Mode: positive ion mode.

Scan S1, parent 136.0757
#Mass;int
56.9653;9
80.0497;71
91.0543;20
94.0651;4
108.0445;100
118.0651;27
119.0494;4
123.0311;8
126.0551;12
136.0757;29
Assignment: Ion formula C8H10NO+; adduct and structure open. Confidence 1.00. It comes off at 0.8 min.
Peak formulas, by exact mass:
80.0497 = C5H6N+ (C3H4O lost)
91.0543 = C7H7+ (CH3NO lost)
94.0651 = C6H8N+ (C2H2O lost)
108.0445 = C6H6NO+ (C2H4 lost)
118.0651 = C8H8N+ (H2O lost)
119.0494 = C8H7O+ (NH3 lost)
136.0757 = precursor

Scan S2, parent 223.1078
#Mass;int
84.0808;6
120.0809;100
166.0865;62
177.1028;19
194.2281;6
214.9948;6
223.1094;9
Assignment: [M+H]+ of C11H14N2O3: Glycyl-phenylalanine, NCC(=O)NC(Cc1ccccc1)C(=O)O, or an isomer much like it. Confidence 0.93. It comes off at 0.8 min.
Chance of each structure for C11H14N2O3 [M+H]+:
0.93 Glycyl-phenylalanine, NCC(=O)NC(Cc1ccccc1)C(=O)O
0.07 other
Peak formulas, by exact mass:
84.0808 = C5H10N+
120.0809 = C8H10N+
166.0865 = C9H12NO2+ (C2H3NO lost)
177.1028 = C10H13N2O+ (CH2O2 lost)
223.1094 = precursor

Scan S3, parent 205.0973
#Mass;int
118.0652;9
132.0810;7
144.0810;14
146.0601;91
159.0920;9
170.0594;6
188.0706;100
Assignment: Neutral formula C11H12N2O2 ([M+H]+); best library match Tryptophan, SMILES NC(Cc1c[nH]c2ccccc12)C(=O)O. The spectrum does not separate it from O=C(O)CNCc1c[nH]c2ccccc12. It comes off at 0.8 min.
Peak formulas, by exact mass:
118.0652 = C8H8N+ (C3H5NO2 lost)
132.0810 = C9H10N+ (C2H3NO2 lost)
144.0810 = C10H10N+ (CH3NO2 lost)
146.0601 = C9H8NO+ (C2H5NO lost)
159.0920 = C10H11N2+ (CH2O2 lost)
170.0594 = C11H8NO+ (H2O + NH3 lost)
188.0706 = C11H10NO2+ (NH3 lost)

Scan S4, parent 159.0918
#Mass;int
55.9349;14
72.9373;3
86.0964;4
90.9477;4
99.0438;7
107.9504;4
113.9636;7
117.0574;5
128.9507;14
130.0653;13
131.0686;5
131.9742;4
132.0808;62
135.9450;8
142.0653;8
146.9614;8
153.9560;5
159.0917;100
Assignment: Ion formula C10H11N2+; adduct and structure open. Confidence 0.96. It comes off at 0.9 min.
Peak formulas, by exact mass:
130.0653 = C9H8N+ (CH3N lost)
132.0808 = C9H10N+ (HCN lost)
142.0653 = C10H8N+ (NH3 lost)
159.0917 = precursor

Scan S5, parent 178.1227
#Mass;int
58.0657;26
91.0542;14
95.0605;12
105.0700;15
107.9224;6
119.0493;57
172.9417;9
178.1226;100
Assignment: Ion formula C11H16NO+; adduct and structure open. Confidence 1.00. It comes off at 0.9 min.
Chance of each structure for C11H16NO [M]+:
0.34 (3-formylphenyl)methyl-trimethylazanium, C[N+](C)(C)Cc1cccc(C=O)c1
0.27 (2-formylphenyl)methyl-trimethylazanium, C[N+](C)(C)Cc1ccccc1C=O
0.16 trimethyl(phenacyl)azanium, C[N+](C)(C)CC(=O)c1ccccc1
0.04 (4-formylphenyl)methyl-trimethylazanium, C[N+](C)(C)Cc1ccc(C=O)cc1
0.19 other
Peak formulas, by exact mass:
58.0657 = C3H8N+
91.0542 = C7H7+ (C4H9NO lost)
105.0700 = C8H9+ (C3H7NO lost)
119.0493 = C8H7O+ (C3H9N lost)
178.1226 = precursor

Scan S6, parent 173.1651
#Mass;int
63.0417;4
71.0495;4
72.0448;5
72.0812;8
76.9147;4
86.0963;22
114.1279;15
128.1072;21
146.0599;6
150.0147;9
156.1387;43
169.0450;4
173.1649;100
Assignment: Ion C9H21N2O+, likely [M+H]+ of C9H20N2O; structure open. Confidence 0.95. It comes off at 1.1 min.
Peak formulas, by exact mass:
71.0495 = C4H7O+
72.0448 = C3H6NO+
72.0812 = C4H10N+
86.0963 = C5H12N+ (C4H9NO lost)
114.1279 = C7H16N+ (C2H5NO lost)
128.1072 = C7H14NO+ (C2H7N lost)
156.1387 = C9H18NO+ (NH3 lost)
173.1649 = precursor

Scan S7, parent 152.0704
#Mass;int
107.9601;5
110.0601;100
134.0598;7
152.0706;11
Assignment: Ion formula C8H10NO2+; adduct and structure open. May be an in-source fragment. Confidence 1.00. It comes off at 1.4 min.
Peak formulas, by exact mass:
110.0601 = C6H8NO+ (C2H2O lost)
134.0598 = C8H8NO+ (H2O lost)
152.0706 = precursor

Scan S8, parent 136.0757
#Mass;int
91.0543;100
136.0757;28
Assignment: Ion formula C8H10NO+; adduct and structure open. Confidence 1.00. It comes off at 1.6 min.
Peak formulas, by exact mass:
91.0543 = C7H7+ (CH3NO lost)
136.0757 = precursor

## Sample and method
Source given for the study: environmental samples
Mass spectrometer: Q Exactive
Method: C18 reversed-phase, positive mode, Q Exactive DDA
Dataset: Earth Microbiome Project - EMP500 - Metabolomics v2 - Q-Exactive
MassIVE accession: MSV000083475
